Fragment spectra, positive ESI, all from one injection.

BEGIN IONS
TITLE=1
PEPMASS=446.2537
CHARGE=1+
119.086 999 C9H11+
135.081 307 C9H11O+
107.086 118 C8H11+
415.212 115 C24H31O6+
69.034 56 C4H5O+
281.138 44 C15H21O5+
73.055 29
83.050 26
129.055 23
END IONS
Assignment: Ion C25H36NO6+, likely [M+NH4]+ of C25H32O6; structure open. (p = 0.90).
Structure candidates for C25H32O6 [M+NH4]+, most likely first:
0.13 Cc1ccc(C2OC(C(O)CO)C3OC(c4ccc(C)c(C)c4)OC(C)C3O2)cc1C
0.09 Cc1ccc(C2OC3COC(c4ccc(C(C)C)cc4)OC3C(C(O)CO)O2)cc1C
0.05 Cc1ccc(C2OCC3OC(c4ccc(C(C)C)cc4)OC(C(O)CO)C3O2)cc1C
0.73 none of these

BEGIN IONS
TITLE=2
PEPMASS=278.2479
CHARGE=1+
81.070 999 C6H9+
95.086 999 C7H11+
261.221 814 C18H29O+
67.055 660 C5H7+
243.211 584 C18H27+
109.101 480 C8H13+
278.248 393 C18H32NO+ precursor
121.101 345 C9H13+
107.086 338 C8H11+
93.070 336 C7H9+
135.117 310 C10H15+
123.117 242 C9H15+
163.148 238 C12H19+
137.133 226 C10H17+
173.132 195
149.132 195 C11H17+
131.085 180 C10H11+
79.055 179 C6H7+
177.164 164 C13H21+
161.132 158 C12H17+
187.148 157
145.101 157 C11H13+
159.116 147
69.070 141 C5H9+
83.086 117 C6H11+
119.085 116 C9H11+
147.117 112 C11H15+
91.055 95 C7H7+
151.148 87 C11H19+
133.101 75 C10H13+
99.081 74 C6H11O+
163.112 73 C11H15O+
105.070 72 C8H9+
233.227 70 C17H29+
55.055 66 C4H7+
114.092 54 C6H12NO+
END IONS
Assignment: The ion is C18H32NO+. Likely class: Fatty Acyls. (p = 0.98).

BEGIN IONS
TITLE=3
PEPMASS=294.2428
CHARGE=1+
179.143 999 C12H19O+
71.086 829 C5H11+
277.216 487 C18H29O2+
196.169 463 C12H22NO+
294.243 463 C18H32NO2+ precursor
99.081 461 C6H11O+
161.132 390 C12H17+
93.071 330 C7H9+
135.117 306 C10H15+
151.112 277 C10H15O+
81.071 265 C6H9+
259.206 238 C18H27O+
95.086 237 C7H11+
121.101 200 C9H13+
79.055 190 C6H7+
107.086 179 C8H11+
67.055 156 C5H7+
119.086 136 C9H11+
109.102 130 C8H13+
105.070 127 C8H9+
163.112 123 C11H15O+
145.102 97 C11H13+
241.195 90 C18H25+
133.101 81 C10H13+
83.086 81 C6H11+
175.148 79 C13H19+
69.071 79 C5H9+
55.055 78 C4H7+
147.117 74 C11H15+
276.233 68 C18H30NO+
91.055 63 C7H7+
177.127 61
149.133 58 C11H17+
END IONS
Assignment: The ion is C18H32NO2+. (p = 0.99).

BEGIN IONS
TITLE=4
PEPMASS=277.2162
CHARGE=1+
277.216 999 C18H29O2+ precursor
93.070 915 C7H9+
135.117 685 C10H15+
79.055 554 C6H7+
121.101 553 C9H13+
107.086 514 C8H11+
149.132 339 C11H17+
81.070 292 C6H9+
67.055 239 C5H7+
109.102 220 C8H13+
133.102 217 C10H13+
95.086 192 C7H11+
91.055 170 C7H7+
55.055 133 C4H7+
147.117 128 C11H15+
83.086 125 C6H11+
105.070 124 C8H9+
161.132 114 C12H17+
69.071 101 C5H9+
119.086 80 C9H11+
72.957 78
145.100 67
163.148 58 C12H19+
97.102 52 C7H13+
159.117 52 C12H15+
72.953 52
259.206 50 C18H27O+
95.943 49
71.995 47
195.934 40
END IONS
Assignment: The ion is C18H29O2+. Likely class: Fatty Acyls. (p = 1.00).

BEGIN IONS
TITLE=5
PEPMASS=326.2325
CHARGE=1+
133.101 999 C10H13+
151.112 731 C10H15O+
109.102 622 C8H13+
169.122 426 C10H17O2+
291.195 425 C18H27O3+
107.086 412 C8H11+
178.087 321 C10H12NO2+
93.070 275 C7H9+
81.071 249 C6H9+
91.055 219 C7H7+
105.070 192 C8H9+
273.184 170
67.055 159 C5H7+
215.128 131 C11H19O4+
185.076 119
71.997 117
63.057 107
73.013 101
134.007 94
END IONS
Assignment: The ion is C18H32NO4+. (p = 1.00).

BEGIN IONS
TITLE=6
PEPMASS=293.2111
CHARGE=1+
275.201 999 C18H27O2+
133.102 608 C10H13+
81.071 566 C6H9+
105.070 550 C8H9+
119.086 475 C9H11+
81.034 314 C5H5O+
67.055 292 C5H7+
93.070 265 C7H9+
95.086 265 C7H11+
135.117 229 C10H15+
145.101 228 C11H13+
179.143 228
91.055 226 C7H7+
131.086 205 C10H11+
147.117 186 C11H15+
107.049 177 C7H7O+
187.112 164
55.055 159 C4H7+
293.213 150 C18H29O3+ precursor
159.117 135 C12H15+
97.065 129 C6H9O+
69.071 123 C5H9+
79.055 121 C6H7+
118.061 104
126.994 103
55.019 103 C3H3O+
116.849 96
83.050 96 C5H7O+
227.281 90
209.054 86
END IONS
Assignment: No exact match. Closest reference: Prostaglandin A1, CCCCCC(O)C=CC1C=CC(=O)C1CCCCCCC(=O)O ([M+H-H2O]+ 319.2268), shifted by -26.0157 (-C2H2). 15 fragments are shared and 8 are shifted. That gives C18H29O3+. The scaffold is a hypothesis. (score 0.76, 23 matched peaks).

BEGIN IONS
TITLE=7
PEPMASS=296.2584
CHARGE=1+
279.232 999 C18H31O2+
296.259 881 C18H34NO2+ precursor
81.070 826 C6H9+
261.221 622 C18H29O+
109.101 619 C8H13+
95.086 611 C7H11+
67.055 588 C5H7+
107.086 491 C8H11+
69.071 465 C5H9+
79.055 402 C6H7+
170.117 374 C9H16NO2+
83.086 265 C6H11+
236.160 235
144.979 203
END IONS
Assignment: The ion is C18H34NO2+. (p = 0.99).

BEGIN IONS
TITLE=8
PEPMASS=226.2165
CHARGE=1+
226.216 999 C14H28NO+ precursor
69.071 855 C5H9+
191.179 769 C14H23+
209.190 502 C14H25O+
83.086 500 C6H11+
97.102 430 C7H13+
135.117 405
109.101 363 C8H13+
121.101 329 C9H13+
57.071 321 C4H9+
55.055 319 C4H7+
111.117 283 C8H15+
95.086 265 C7H11+
81.071 260 C6H9+
114.092 245 C6H12NO+
107.086 217 C8H11+
97.065 174 C6H9O+
93.070 173 C7H9+
111.081 160 C7H11O+
100.076 159 C5H10NO+
86.061 148 C4H8NO+
71.086 143 C5H11+
149.133 129 C11H17+
67.055 118 C5H7+
128.107 118 C7H14NO+
99.081 84 C6H11O+
123.117 78 C9H15+
121.094 69
85.065 65 C5H9O+
69.034 60 C4H5O+
121.151 57
END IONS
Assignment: The ion is C14H28NO+. Likely class: Fatty Acyls. (p = 1.00).
